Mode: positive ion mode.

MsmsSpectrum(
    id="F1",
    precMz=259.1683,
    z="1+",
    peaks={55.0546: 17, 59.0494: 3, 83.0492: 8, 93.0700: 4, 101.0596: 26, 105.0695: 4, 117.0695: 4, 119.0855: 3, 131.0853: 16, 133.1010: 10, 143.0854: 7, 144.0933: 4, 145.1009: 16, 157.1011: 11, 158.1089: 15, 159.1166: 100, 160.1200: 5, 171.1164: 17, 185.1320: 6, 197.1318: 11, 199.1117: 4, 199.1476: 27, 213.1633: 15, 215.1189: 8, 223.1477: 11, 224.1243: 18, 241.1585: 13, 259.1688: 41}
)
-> The ion is C17H23O2+. Retention time: 297 s.
Peaks:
- 55.0546 C4H7+
- 83.0492 C5H7O+
- 101.0596 C5H9O2+
- 117.0695 C9H9+
- 131.0853 C10H11+
- 133.1010 C10H13+
- 143.0854 C11H11+
- 145.1009 C11H13+
- 157.1011 C12H13+
- 158.1089 C12H14+•
- 159.1166 C12H15+
- 171.1164 C13H15+ loss of C4H8O2
- 185.1320 C14H17+ loss of C3H6O2
- 197.1318 C15H17+ loss of C2H6O2
- 199.1117 C14H15O+ loss of C3H8O
- 199.1476 C15H19+ loss of C2H4O2
- 213.1633 C16H21+ loss of CH2O2
- 223.1477 C17H19+ loss of 2 H2O
- 241.1585 C17H21O+ loss of H2O
- 259.1688 precursor

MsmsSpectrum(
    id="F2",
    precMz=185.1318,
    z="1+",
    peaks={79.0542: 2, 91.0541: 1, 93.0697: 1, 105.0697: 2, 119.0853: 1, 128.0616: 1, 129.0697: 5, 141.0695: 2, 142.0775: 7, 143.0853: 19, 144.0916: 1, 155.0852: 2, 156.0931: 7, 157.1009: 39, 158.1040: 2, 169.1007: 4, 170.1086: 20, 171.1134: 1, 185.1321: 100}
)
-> The ion is C14H17+. Retention time: 297 s.
Peaks:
- 105.0697 C8H9+ loss of C6H8
- 129.0697 C10H9+ loss of C4H8
- 141.0695 C11H9+ loss of C3H8
- 142.0775 C11H10+•
- 143.0853 C11H11+ loss of C3H6
- 155.0852 C12H11+ loss of C2H6
- 156.0931 C12H12+•
- 157.1009 C12H13+ loss of C2H4
- 169.1007 C13H13+ loss of CH4
- 170.1086 C13H14+•
- 185.1321 precursor

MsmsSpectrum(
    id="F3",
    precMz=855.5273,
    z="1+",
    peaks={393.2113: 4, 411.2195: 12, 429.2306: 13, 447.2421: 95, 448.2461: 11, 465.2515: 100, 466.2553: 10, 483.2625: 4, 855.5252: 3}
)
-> No annotation. Retention time: 297 s.

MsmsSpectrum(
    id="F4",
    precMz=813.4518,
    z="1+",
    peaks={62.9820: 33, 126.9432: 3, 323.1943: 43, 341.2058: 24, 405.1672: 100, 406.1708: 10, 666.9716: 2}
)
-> Unknown. Retention time: 299 s.

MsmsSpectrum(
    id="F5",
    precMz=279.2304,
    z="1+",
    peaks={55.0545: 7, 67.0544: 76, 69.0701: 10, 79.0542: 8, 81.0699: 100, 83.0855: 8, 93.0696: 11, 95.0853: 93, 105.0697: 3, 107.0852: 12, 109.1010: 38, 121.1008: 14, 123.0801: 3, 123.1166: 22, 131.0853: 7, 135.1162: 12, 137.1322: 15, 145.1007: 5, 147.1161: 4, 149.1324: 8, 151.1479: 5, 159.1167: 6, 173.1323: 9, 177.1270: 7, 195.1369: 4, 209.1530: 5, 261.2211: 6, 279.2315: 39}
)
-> The ion is C18H31O2+. Class: Fatty Acyls. Retention time: 299 s.
Peaks:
- 55.0545 C4H7+
- 67.0544 C5H7+
- 69.0701 C5H9+
- 79.0542 C6H7+
- 81.0699 C6H9+
- 83.0855 C6H11+
- 93.0696 C7H9+
- 95.0853 C7H11+
- 107.0852 C8H11+
- 109.1010 C8H13+
- 121.1008 C9H13+
- 123.1166 C9H15+
- 131.0853 C10H11+
- 135.1162 C10H15+
- 137.1322 C10H17+
- 145.1007 C11H13+
- 147.1161 C11H15+
- 149.1324 C11H17+
- 151.1479 C11H19+
- 177.1270 C12H17O+
- 195.1369 C12H19O2+ loss of C6H12
- 209.1530 C13H21O2+ loss of C5H10
- 261.2211 C18H29O+ loss of H2O
- 279.2315 precursor

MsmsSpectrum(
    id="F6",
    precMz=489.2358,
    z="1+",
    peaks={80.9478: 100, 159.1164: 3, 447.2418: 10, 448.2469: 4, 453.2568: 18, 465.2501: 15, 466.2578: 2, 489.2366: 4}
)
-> No annotation. Retention time: 300 s.

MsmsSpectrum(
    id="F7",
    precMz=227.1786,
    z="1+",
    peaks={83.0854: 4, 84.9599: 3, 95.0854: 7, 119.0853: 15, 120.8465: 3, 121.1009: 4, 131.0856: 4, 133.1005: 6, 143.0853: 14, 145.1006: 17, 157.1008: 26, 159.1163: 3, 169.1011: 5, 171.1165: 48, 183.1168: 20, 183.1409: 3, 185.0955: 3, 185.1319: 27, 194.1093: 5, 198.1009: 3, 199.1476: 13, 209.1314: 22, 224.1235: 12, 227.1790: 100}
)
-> The ion is C17H23+. Retention time: 300 s.
Peaks:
- 83.0854 C6H11+
- 95.0854 C7H11+
- 119.0853 C9H11+
- 121.1009 C9H13+
- 131.0856 C10H11+ loss of C7H12
- 133.1005 C10H13+ loss of C7H10
- 143.0853 C11H11+ loss of C6H12
- 145.1006 C11H13+ loss of C6H10
- 157.1008 C12H13+ loss of C5H10
- 159.1163 C12H15+ loss of C5H8
- 169.1011 C13H13+ loss of C4H10
- 171.1165 C13H15+ loss of C4H8
- 183.1168 C14H15+ loss of C3H8
- 185.1319 C14H17+ loss of C3H6
- 199.1476 C15H19+ loss of C2H4
- 227.1790 precursor

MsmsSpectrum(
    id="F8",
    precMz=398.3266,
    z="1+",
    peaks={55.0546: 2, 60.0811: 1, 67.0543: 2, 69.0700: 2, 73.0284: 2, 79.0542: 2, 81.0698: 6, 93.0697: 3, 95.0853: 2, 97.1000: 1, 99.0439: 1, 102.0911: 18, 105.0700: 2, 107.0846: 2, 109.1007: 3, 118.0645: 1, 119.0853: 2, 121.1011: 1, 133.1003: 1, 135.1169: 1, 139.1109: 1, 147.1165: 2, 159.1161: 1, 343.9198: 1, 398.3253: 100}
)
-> The ion is C23H44NO4+. Retention time: 302 s.
Peaks:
- 55.0546 C4H7+
- 60.0811 C3H10N+
- 67.0543 C5H7+
- 69.0700 C5H9+
- 73.0284 C3H5O2+
- 79.0542 C6H7+
- 81.0698 C6H9+
- 93.0697 C7H9+
- 95.0853 C7H11+
- 97.1000 C7H13+
- 99.0439 C5H7O2+
- 102.0911 C5H12NO+
- 105.0700 C8H9+
- 107.0846 C8H11+
- 109.1007 C8H13+
- 118.0645 C8H8N+
- 119.0853 C9H11+
- 121.1011 C9H13+
- 133.1003 C10H13+
- 135.1169 C10H15+
- 139.1109 C9H15O+
- 147.1165 C11H15+
- 159.1161 C12H15+
- 398.3253 precursor

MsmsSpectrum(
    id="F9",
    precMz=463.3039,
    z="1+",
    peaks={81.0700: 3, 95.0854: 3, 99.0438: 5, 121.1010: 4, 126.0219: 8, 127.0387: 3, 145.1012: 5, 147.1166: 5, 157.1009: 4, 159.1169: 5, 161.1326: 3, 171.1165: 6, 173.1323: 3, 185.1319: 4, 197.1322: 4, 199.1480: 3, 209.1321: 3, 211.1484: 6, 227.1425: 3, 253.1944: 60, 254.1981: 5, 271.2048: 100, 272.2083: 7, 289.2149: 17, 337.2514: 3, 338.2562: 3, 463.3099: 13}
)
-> Ion C27H43O6+, likely [M+H]+ of C27H42O6; structure open. Retention time: 305 s.
Peaks:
- 99.0438 C5H7O2+
- 145.1012 C11H13+
- 147.1166 C11H15+
- 157.1009 C12H13+
- 159.1169 C12H15+
- 171.1165 C13H15+
- 185.1319 C14H17+
- 211.1484 C16H19+
- 253.1944 C19H25+
- 271.2048 C19H27O+
- 289.2149 C19H29O2+
- 463.3099 precursor

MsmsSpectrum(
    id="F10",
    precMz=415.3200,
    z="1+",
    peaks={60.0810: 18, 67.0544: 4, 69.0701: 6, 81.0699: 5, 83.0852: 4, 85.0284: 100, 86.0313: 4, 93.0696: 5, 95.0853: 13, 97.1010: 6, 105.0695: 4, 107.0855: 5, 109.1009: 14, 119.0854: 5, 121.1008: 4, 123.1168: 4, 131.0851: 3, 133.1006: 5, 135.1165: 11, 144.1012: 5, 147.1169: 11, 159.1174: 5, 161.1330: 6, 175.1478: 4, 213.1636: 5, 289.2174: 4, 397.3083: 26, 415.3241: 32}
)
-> The ion is C27H43O3+. Retention time: 306 s.
Peaks:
- 69.0701 C5H9+
- 81.0699 C6H9+
- 85.0284 C4H5O2+
- 93.0696 C7H9+
- 95.0853 C7H11+
- 97.1010 C7H13+
- 105.0695 C8H9+
- 107.0855 C8H11+
- 109.1009 C8H13+
- 119.0854 C9H11+
- 133.1006 C10H13+
- 135.1165 C10H15+
- 147.1169 C11H15+
- 159.1174 C12H15+
- 161.1330 C12H17+
- 175.1478 C13H19+
- 213.1636 C16H21+
- 397.3083 C27H41O2+ loss of H2O
- 415.3241 precursor

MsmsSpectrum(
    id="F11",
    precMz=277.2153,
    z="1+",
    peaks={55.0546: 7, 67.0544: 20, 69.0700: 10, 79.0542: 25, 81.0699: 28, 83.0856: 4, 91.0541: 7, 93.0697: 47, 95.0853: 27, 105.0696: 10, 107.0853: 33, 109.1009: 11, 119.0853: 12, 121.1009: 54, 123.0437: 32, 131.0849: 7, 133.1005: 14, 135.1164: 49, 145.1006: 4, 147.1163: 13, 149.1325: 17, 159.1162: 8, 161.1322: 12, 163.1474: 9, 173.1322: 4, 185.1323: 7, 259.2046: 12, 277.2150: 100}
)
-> The ion is C18H29O2+. Retention time: 306 s.
Peaks:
- 55.0546 C4H7+
- 67.0544 C5H7+
- 69.0700 C5H9+
- 79.0542 C6H7+
- 81.0699 C6H9+
- 83.0856 C6H11+
- 91.0541 C7H7+
- 93.0697 C7H9+
- 95.0853 C7H11+
- 105.0696 C8H9+
- 107.0853 C8H11+
- 109.1009 C8H13+
- 119.0853 C9H11+
- 121.1009 C9H13+
- 123.0437 C7H7O2+
- 131.0849 C10H11+
- 133.1005 C10H13+
- 135.1164 C10H15+
- 145.1006 C11H13+
- 147.1163 C11H15+
- 149.1325 C11H17+
- 159.1162 C12H15+
- 161.1322 C12H17+
- 163.1474 C12H19+
- 173.1322 C13H17+
- 259.2046 C18H27O+ loss of H2O
- 277.2150 precursor

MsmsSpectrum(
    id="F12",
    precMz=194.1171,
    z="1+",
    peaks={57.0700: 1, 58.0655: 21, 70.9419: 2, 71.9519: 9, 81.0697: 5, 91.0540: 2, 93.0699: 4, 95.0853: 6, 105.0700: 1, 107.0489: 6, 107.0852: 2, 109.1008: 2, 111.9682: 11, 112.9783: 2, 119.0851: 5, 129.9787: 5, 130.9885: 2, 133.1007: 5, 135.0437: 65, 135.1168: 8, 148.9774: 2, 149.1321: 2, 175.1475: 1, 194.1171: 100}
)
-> The ion is C11H16NO2+. Retention time: 306 s.
Candidates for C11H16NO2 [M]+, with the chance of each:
- (4-carboxyphenyl)methyl-trimethylazanium, C[N+](C)(C)Cc1ccc(C(=O)O)cc1, p=30%
- none of these, p=70%
Peaks:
- 58.0655 C3H8N+
- 81.0697 C6H9+
- 93.0699 C7H9+
- 95.0853 C7H11+ loss of C4H5NO2
- 107.0489 C7H7O+ loss of C4H9NO
- 119.0851 C9H11+ loss of C2H5NO2
- 133.1007 C10H13+ loss of CH3NO2
- 135.0437 C8H7O2+ loss of C3H9N
- 135.1168 C10H15+ loss of CHNO2
- 194.1171 precursor

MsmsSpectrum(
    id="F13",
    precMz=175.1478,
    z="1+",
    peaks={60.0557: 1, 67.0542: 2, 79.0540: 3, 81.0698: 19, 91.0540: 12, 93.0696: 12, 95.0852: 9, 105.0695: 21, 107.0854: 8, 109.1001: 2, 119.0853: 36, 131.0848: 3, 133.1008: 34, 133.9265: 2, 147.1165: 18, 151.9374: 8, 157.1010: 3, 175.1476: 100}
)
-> The ion is C13H19+. Retention time: 307 s.
Peaks:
- 67.0542 C5H7+
- 79.0540 C6H7+ loss of C7H12
- 81.0698 C6H9+ loss of C7H10
- 91.0540 C7H7+ loss of C6H12
- 93.0696 C7H9+ loss of C6H10
- 95.0852 C7H11+ loss of C6H8
- 105.0695 C8H9+ loss of C5H10
- 107.0854 C8H11+ loss of C5H8
- 109.1001 C8H13+ loss of C5H6
- 119.0853 C9H11+ loss of C4H8
- 131.0848 C10H11+ loss of C3H8
- 133.1008 C10H13+ loss of C3H6
- 147.1165 C11H15+ loss of C2H4
- 175.1476 precursor

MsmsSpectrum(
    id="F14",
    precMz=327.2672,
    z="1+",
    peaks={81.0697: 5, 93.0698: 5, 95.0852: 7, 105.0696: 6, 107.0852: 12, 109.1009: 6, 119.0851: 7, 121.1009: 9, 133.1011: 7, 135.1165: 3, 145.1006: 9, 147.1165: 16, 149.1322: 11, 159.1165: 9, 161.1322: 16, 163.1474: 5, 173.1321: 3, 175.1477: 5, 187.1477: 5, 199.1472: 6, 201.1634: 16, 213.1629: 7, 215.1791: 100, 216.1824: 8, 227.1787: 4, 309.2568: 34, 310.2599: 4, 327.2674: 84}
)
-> The ion is C23H35O+. Class: Steroids and steroid derivatives. Retention time: 309 s.
Peaks:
- 81.0697 C6H9+
- 93.0698 C7H9+
- 95.0852 C7H11+
- 105.0696 C8H9+
- 107.0852 C8H11+
- 109.1009 C8H13+
- 119.0851 C9H11+
- 121.1009 C9H13+
- 133.1011 C10H13+
- 145.1006 C11H13+
- 147.1165 C11H15+
- 149.1322 C11H17+
- 159.1165 C12H15+
- 161.1322 C12H17+
- 163.1474 C12H19+
- 175.1477 C13H19+
- 187.1477 C14H19+
- 199.1472 C15H19+
- 201.1634 C15H21+
- 213.1629 C16H21+
- 215.1791 C16H23+
- 227.1787 C17H23+
- 309.2568 C23H33+ loss of H2O
- 327.2674 precursor

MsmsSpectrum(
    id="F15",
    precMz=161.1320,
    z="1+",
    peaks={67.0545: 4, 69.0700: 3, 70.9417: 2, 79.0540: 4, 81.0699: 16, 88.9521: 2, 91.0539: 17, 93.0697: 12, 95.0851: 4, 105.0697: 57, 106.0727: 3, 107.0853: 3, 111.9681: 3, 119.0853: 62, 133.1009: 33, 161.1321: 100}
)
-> The ion is C12H17+. Retention time: 309 s.
Peaks:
- 67.0545 C5H7+ loss of C7H10
- 69.0700 C5H9+ loss of C7H8
- 79.0540 C6H7+ loss of C6H10
- 81.0699 C6H9+ loss of C6H8
- 91.0539 C7H7+ loss of C5H10
- 93.0697 C7H9+ loss of C5H8
- 95.0851 C7H11+ loss of C5H6
- 105.0697 C8H9+ loss of C4H8
- 107.0853 C8H11+ loss of C4H6
- 119.0853 C9H11+ loss of C3H6
- 133.1009 C10H13+ loss of C2H4
- 161.1321 precursor

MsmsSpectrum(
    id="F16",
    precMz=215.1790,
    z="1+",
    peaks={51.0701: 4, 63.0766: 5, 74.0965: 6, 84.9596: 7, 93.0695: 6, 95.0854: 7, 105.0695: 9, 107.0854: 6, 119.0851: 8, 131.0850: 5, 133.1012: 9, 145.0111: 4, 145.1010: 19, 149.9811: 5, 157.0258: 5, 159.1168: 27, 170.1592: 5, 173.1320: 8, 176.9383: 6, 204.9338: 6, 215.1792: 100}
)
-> The ion is C16H23+. Retention time: 310 s.
Peaks:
- 93.0695 C7H9+
- 95.0854 C7H11+
- 105.0695 C8H9+
- 107.0854 C8H11+
- 119.0851 C9H11+ loss of C7H12
- 131.0850 C10H11+ loss of C6H12
- 133.1012 C10H13+ loss of C6H10
- 145.1010 C11H13+ loss of C5H10
- 159.1168 C12H15+ loss of C4H8
- 173.1320 C13H17+ loss of C3H6
- 215.1792 precursor

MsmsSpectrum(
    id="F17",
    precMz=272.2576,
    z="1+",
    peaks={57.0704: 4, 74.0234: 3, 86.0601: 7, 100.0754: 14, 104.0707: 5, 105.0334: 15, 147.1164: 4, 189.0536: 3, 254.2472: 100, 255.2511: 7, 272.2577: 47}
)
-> Ion C16H34NO2+, likely [M+H]+ of C16H33NO2; structure open. Retention time: 312 s.
Candidates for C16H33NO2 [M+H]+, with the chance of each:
- CCCCCCCCCCCCN1CCOC(O)C1 (in silico), p=11%
- none of these, p=89%
Peaks:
- 57.0704 C4H9+
- 86.0601 C4H8NO+
- 100.0754 C5H10NO+
- 104.0707 C4H10NO2+
- 254.2472 C16H32NO+ loss of H2O
- 272.2577 precursor

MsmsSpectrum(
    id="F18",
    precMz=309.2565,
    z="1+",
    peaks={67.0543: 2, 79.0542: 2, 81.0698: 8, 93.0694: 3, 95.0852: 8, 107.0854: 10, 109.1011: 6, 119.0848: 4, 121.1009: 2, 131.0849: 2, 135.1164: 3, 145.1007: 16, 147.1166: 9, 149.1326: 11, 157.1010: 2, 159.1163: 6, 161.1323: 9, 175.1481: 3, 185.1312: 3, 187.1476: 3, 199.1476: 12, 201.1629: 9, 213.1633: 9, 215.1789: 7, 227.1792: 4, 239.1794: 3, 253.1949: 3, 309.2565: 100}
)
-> The ion is C23H33+. This ion alone may not settle the call. Retention time: 313 s.
Peaks:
- 67.0543 C5H7+
- 79.0542 C6H7+
- 81.0698 C6H9+
- 93.0694 C7H9+
- 95.0852 C7H11+
- 107.0854 C8H11+
- 109.1011 C8H13+
- 119.0848 C9H11+
- 121.1009 C9H13+
- 131.0849 C10H11+
- 135.1164 C10H15+
- 145.1007 C11H13+
- 147.1166 C11H15+
- 149.1326 C11H17+
- 157.1010 C12H13+
- 159.1163 C12H15+
- 161.1323 C12H17+
- 175.1481 C13H19+
- 185.1312 C14H17+
- 187.1476 C14H19+
- 199.1476 C15H19+
- 201.1629 C15H21+
- 213.1633 C16H21+ loss of C7H12
- 215.1789 C16H23+ loss of C7H10
- 227.1792 C17H23+ loss of C6H10
- 239.1794 C18H23+ loss of C5H10
- 253.1949 C19H25+ loss of C4H8
- 309.2565 precursor

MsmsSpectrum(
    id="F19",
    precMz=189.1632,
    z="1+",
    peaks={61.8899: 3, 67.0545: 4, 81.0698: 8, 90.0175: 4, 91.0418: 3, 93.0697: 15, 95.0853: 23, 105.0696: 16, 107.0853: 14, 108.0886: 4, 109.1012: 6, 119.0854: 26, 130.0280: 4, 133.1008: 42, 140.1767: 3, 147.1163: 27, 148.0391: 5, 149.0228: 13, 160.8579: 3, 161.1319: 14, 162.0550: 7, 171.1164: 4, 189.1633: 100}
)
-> The ion is C14H21+. Retention time: 314 s.
Peaks:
- 67.0545 C5H7+
- 81.0698 C6H9+
- 93.0697 C7H9+ loss of C7H12
- 95.0853 C7H11+ loss of C7H10
- 105.0696 C8H9+ loss of C6H12
- 107.0853 C8H11+ loss of C6H10
- 109.1012 C8H13+ loss of C6H8
- 119.0854 C9H11+ loss of C5H10
- 133.1008 C10H13+ loss of C4H8
- 147.1163 C11H15+ loss of C3H6
- 161.1319 C12H17+ loss of C2H4
- 189.1633 precursor

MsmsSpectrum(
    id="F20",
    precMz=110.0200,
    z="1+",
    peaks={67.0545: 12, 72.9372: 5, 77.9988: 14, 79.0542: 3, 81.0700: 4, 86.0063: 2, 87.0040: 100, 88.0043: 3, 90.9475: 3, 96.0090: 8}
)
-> Unassigned. Retention time: 315 s.

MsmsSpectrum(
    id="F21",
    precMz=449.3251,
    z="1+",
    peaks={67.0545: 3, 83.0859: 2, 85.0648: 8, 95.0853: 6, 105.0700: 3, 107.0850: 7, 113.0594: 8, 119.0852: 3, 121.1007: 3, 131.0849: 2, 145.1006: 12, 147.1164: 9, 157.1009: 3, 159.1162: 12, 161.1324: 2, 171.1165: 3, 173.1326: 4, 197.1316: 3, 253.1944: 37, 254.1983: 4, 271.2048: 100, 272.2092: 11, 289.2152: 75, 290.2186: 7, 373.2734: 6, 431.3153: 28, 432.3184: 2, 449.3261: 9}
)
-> The ion is C27H45O5+. Class: Steroids and steroid derivatives. Retention time: 316 s.
Peaks:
- 85.0648 C5H9O+
- 95.0853 C7H11+
- 107.0850 C8H11+
- 113.0594 C6H9O2+
- 145.1006 C11H13+
- 147.1164 C11H15+
- 159.1162 C12H15+
- 271.2048 C19H27O+
- 289.2152 C19H29O2+
- 373.2734 C24H37O3+ loss of C3H8O2
- 431.3153 C27H43O4+ loss of H2O
- 449.3261 precursor

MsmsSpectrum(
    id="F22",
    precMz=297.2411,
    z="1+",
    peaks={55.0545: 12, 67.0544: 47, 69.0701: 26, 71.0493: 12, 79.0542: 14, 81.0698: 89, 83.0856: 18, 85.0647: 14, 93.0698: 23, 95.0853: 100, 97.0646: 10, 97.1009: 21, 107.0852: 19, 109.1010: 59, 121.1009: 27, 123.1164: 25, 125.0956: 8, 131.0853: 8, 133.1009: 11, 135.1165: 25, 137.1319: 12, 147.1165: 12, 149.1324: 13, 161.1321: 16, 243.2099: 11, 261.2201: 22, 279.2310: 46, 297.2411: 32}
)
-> The ion is C18H33O3+. Retention time: 318 s.
Peaks:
- 55.0545 C4H7+
- 67.0544 C5H7+
- 69.0701 C5H9+
- 71.0493 C4H7O+
- 79.0542 C6H7+
- 81.0698 C6H9+
- 83.0856 C6H11+
- 85.0647 C5H9O+
- 93.0698 C7H9+
- 95.0853 C7H11+
- 97.0646 C6H9O+
- 97.1009 C7H13+
- 107.0852 C8H11+
- 109.1010 C8H13+
- 121.1009 C9H13+
- 123.1164 C9H15+
- 125.0956 C8H13O+
- 131.0853 C10H11+
- 133.1009 C10H13+
- 135.1165 C10H15+
- 137.1319 C10H17+
- 147.1165 C11H15+
- 149.1324 C11H17+
- 161.1321 C12H17+
- 243.2099 C18H27+ loss of 3 H2O
- 261.2201 C18H29O+ loss of 2 H2O
- 279.2310 C18H31O2+ loss of H2O
- 297.2411 precursor

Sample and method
Organism or sample type: Mus musculus
Instrument: Q Exactive
Study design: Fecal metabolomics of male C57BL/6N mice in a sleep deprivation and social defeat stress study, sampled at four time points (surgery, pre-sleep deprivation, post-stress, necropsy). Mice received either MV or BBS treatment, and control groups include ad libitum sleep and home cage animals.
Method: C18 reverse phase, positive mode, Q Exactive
Time: necropsy
Extract: methanol-water (1:1)
Material: stool
Latitude and longitude as deposited: 42.06 N, 87.67 W
Strain: C57BL/6N
Sleep: ad libitum
Treatment: MV
Project: ONR Primary - Stool
